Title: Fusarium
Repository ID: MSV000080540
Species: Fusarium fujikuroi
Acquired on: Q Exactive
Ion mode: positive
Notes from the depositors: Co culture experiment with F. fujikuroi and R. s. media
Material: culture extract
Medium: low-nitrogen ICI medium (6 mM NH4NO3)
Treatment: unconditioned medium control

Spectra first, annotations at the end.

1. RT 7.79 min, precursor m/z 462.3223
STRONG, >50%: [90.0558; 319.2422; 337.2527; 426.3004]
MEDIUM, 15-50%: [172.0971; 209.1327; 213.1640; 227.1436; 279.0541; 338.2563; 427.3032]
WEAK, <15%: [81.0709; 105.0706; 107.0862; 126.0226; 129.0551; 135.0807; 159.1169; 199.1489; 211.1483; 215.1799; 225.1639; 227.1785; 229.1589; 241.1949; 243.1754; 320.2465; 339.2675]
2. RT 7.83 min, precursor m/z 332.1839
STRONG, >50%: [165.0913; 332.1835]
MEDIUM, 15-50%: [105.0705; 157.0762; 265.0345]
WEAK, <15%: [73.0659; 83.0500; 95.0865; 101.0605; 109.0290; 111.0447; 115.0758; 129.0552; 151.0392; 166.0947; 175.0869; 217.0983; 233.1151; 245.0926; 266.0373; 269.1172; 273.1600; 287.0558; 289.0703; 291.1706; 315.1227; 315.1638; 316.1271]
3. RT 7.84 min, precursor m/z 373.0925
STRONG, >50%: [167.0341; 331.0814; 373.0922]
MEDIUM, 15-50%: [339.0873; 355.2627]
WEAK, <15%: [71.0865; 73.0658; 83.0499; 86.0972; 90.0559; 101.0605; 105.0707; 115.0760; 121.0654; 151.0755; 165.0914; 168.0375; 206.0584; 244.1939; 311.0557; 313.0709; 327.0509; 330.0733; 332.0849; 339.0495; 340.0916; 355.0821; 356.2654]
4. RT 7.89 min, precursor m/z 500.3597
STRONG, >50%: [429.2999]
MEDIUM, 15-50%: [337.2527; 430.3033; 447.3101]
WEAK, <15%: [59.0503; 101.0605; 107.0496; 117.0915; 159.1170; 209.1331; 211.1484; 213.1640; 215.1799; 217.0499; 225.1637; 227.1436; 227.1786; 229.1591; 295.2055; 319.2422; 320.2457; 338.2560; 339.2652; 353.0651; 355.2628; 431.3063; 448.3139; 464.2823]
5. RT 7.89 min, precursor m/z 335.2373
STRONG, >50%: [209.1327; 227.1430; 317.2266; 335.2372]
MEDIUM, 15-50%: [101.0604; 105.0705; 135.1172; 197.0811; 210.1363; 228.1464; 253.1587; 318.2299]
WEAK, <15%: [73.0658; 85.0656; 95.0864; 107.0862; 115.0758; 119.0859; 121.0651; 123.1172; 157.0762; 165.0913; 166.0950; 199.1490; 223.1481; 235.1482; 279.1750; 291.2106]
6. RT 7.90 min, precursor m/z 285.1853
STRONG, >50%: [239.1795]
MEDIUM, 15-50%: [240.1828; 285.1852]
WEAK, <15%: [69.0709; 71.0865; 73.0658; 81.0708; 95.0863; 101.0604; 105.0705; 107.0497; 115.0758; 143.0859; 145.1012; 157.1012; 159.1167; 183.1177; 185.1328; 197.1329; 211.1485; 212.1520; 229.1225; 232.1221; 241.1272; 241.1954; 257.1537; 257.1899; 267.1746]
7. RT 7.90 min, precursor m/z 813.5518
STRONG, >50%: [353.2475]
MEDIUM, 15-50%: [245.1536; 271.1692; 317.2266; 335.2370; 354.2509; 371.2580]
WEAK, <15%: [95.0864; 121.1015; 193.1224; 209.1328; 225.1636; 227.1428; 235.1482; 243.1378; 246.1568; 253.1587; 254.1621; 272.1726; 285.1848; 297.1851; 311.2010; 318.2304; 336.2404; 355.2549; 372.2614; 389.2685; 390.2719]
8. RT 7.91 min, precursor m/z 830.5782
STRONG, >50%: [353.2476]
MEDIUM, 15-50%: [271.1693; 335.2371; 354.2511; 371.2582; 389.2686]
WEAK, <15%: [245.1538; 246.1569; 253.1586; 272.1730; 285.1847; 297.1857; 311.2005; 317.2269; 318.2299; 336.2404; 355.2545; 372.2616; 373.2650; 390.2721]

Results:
1 (462.3223): Composition C27H44NO5+; not identified further. Class: Steroids and steroid derivatives. Estimated probability 0.99.
2 (332.1839): C17H27NNaO4+; most likely C17H27NO4 as [M+Na]+. No structure assigned. Class: Carboxylic acids and derivatives. Another ion of the same compound would help confirm this.
3 (373.0925): Formula only (level 4): C19H16O8, [M+H]+.
4 (500.3597): C27H50NO7+; most likely C27H46O7 as [M+NH4]+. No structure assigned. Class: Steroids and steroid derivatives.
Ranked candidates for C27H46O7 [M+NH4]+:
  CC(CCC(=O)OCC(O)CO)C1CCC2C3C(O)CC4CC(O)CCC4(C)C3CC(O)C12C (in silico), p=0.09
  CC(CCC(=O)OC(CO)CO)C1CCC2C3C(O)CC4CC(O)CCC4(C)C3CC(O)C12C (in silico), p=0.03
  other, p=0.88
5 (335.2373): Ion formula probably C24H31O+. May be an in-source fragment. Co-elutes with 7, which gives this ion as a fragment: possibly formed in the source.
6 (285.1853): Composition C19H25O2+; not identified further. Estimated probability 1.00.
7 (813.5518): Composition C48H77O10+; not identified further. Class: Steroids and steroid derivatives.
Ranked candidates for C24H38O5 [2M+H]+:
  3-alpha-7-beta-12-keto, CC(CCC(=O)O)C1CCC2C3C(O)CC4CC(O)CCC4(C)C3CC(=O)C12C, p=0.30
  other, p=0.70
8 (830.5782): Composition C48H80NO10+; not identified further. Another ion of the same compound would help confirm this. Estimated probability 0.92.
